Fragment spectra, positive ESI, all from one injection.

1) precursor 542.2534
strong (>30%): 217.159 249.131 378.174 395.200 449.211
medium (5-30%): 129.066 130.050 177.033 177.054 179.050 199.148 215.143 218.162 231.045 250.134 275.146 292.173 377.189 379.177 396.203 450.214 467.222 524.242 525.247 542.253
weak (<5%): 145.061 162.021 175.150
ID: Fragments: 449.211 C23H33N2O5S+, 217.159 C15H21O+. Ion C25H40N3O8S+, likely [M+H]+ of C25H39N3O8S; structure open. Likely class: Carboxylic acids and derivatives. Estimated probability 0.92. Retention 3.8 min.

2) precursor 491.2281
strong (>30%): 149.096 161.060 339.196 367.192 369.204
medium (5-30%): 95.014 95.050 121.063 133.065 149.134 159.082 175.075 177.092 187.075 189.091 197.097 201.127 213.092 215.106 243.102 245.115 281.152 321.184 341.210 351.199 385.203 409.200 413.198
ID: Peaks explained: 367.192 C23H27O4+, 161.060 C10H9O2+. Ion C26H35O9+, likely [M+H]+ of C26H34O9; structure open. Estimated probability 0.95. Retention 3.9 min.
Ranked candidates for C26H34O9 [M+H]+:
  Deacetylnomilinic acid, CC(C)(O)C1CC(=O)C2(C)C(CCC3(C)C(c4ccoc4)OC(=O)C4OC432)C1(C)C(O)CC(=O)O, p=0.28
  something else, p=0.72

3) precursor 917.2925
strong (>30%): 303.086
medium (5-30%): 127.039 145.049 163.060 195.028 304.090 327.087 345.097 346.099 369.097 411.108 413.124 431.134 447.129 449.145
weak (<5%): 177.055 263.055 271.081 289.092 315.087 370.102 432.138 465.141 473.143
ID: Assigned ions: 431.134 C22H23O9+, 345.097 C18H17O7+, 303.086 C16H15O6+, 145.049 C6H9O4+. Ion formula C40H53O24+; adduct and structure open. Estimated probability 0.98. Retention 3.9 min.

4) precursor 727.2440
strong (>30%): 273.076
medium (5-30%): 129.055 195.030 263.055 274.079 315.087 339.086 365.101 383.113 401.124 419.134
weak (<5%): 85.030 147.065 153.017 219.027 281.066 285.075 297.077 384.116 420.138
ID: Fragments: 383.113 C21H19O7+, 315.087 C17H15O6+, 273.076 C15H13O5+, 263.055 C13H11O6+. Ion C33H43O18+, likely [M+H]+ of C33H42O18; structure open. Estimated probability 0.98. Retention 3.9 min.
Ranked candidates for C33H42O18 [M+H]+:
  Naringin 6''-rhamnoside, CC1OC(OCC2OC(Oc3cc(O)c4c(c3)OC(c3ccc(O)cc3)CC4=O)C(OC3OC(C)C(O)C(O)C3O)C(O)C2O)C(O)C(O)C1O, p=0.16
  CC1OC(OC2C(OC3C(Oc4cc(O)c5c(c4)OC(c4ccc(O)cc4)CC5=O)OC(CO)C(O)C3O)OC(C)C(O)C2O)C(O)C(O)C1O (in silico), p=0.04
  something else, p=0.80

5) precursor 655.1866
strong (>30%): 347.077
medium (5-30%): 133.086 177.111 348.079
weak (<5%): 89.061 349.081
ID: Fragments: 347.077 C17H15O8+, 133.086 C6H13O3+. Ion formula C29H35O17+; adduct and structure open. Likely class: Flavonoids. Estimated probability 1.00. Retention 4.0 min.

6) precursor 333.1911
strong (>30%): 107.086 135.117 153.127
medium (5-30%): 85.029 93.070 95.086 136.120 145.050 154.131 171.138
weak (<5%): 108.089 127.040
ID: Fragment formulas: 153.127 C10H17O+, 135.117 C10H15+. Ion C16H29O7+, likely [M+H]+ of C16H28O7; structure open. Likely class: Prenol lipids. Estimated probability 0.89. Retention 4.0 min.

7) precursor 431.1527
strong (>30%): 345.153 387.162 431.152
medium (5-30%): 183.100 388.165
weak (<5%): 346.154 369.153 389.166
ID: Main product ions: 387.162 C16H28NaO9+, 369.153 C16H26NaO8+. Ion C17H28NaO11+, likely [M+Na]+ of C17H28O11; structure open. Estimated probability 0.96. Retention 4.2 min.

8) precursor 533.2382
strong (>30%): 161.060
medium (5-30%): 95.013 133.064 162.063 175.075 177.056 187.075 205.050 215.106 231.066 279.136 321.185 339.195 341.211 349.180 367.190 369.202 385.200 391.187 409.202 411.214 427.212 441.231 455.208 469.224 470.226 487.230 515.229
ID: Fragment formulas: 469.224 C27H33O7+, 205.050 C11H9O4+, 161.060 C10H9O2+. Ion C28H37O10+, likely [M+H]+ of C28H36O10; structure open. Estimated probability 0.97. Retention 4.3 min.
Ranked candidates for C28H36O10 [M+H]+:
  Nomilinic acid, CC(=O)OC(CC(=O)O)C1(C)C(C(C)(C)O)CC(=O)C2(C)C1CCC1(C)C(c3ccoc3)OC(=O)C3OC312, p=0.41
  CC(=O)OC1CC(=O)OCC12C(C(C)(C)O)CC(O)C1(C)C2CCC2(C)C(c3ccoc3)OC(=O)C3OC321, p=0.03
  CC(=O)OC1CC2C(C)(C)OC(=O)CC(O)C2(C)C2C(O)CC3(C)C(c4ccoc4)OC(=O)C4OC43C12C, p=0.03
  CC(=O)OC1CC(=O)OC(C)(C)C2C(O)C(O)C3(C)C(CCC4(C)C(c5ccoc5)OC(=O)C5OC543)C12C (in silico), p=0.03
  CC(=O)OC(C)(C)C1C(=O)CC2(C)C(CCC3(C)C(c4ccoc4)OC(=O)C4OC432)C1(C)C(O)CC(=O)O, p=0.03
  something else, p=0.47

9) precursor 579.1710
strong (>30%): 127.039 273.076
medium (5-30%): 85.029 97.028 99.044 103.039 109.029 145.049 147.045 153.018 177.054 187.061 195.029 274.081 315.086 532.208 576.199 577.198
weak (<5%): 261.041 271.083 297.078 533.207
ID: Fragments: 273.076 C15H13O5+, 145.049 C6H9O4+, 127.039 C6H7O3+. Ion C27H31O14+, likely [M+H]+ of C27H30O14; structure open. Estimated probability 0.96. Retention 4.4 min.
Ranked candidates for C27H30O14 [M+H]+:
  CC(O)(CC(=O)O)CC(=O)OCC1OC(Oc2cc(O)c3c(c2)OC(c2ccc(O)cc2)CC3=O)C(O)C(O)C1O (in silico), p=0.20
  something else, p=0.80

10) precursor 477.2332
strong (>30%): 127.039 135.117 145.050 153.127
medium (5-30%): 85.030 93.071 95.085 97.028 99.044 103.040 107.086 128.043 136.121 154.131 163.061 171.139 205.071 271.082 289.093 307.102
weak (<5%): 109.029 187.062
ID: Fragment formulas: 153.127 C10H17O+, 145.050 C6H9O4+, 135.117 C10H15+, 127.039 C6H7O3+, 107.086 C8H11+, 103.040 C4H7O3+. Ion C22H37O11+, likely [M+H]+ of C22H36O11; structure open. Estimated probability 0.84. Retention 4.4 min.

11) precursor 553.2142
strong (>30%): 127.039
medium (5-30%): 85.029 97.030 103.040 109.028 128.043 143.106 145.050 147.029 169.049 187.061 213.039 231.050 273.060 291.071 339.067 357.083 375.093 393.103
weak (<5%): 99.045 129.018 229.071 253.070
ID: Fragment formulas: 145.050 C6H9O4+, 127.039 C6H7O3+. Ion C23H37O15+, likely [M+H]+ of C23H36O15; structure open. Estimated probability 0.97. Retention 4.5 min.

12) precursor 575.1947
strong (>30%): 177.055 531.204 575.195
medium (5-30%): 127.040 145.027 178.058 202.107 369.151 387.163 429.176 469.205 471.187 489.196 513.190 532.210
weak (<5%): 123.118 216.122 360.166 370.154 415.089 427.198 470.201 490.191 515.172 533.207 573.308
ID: Ion C23H36NaO15+, likely [M+Na]+ of C23H36O15; structure open. This ion alone may not settle the call. Estimated probability 0.91. Retention 4.5 min.

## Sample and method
Source given for the study: food metagenome
MS platform: maXis
Run details: method: dilution 1x; material: orange juice
Study: GFOP - subsets - Qemistree
Repository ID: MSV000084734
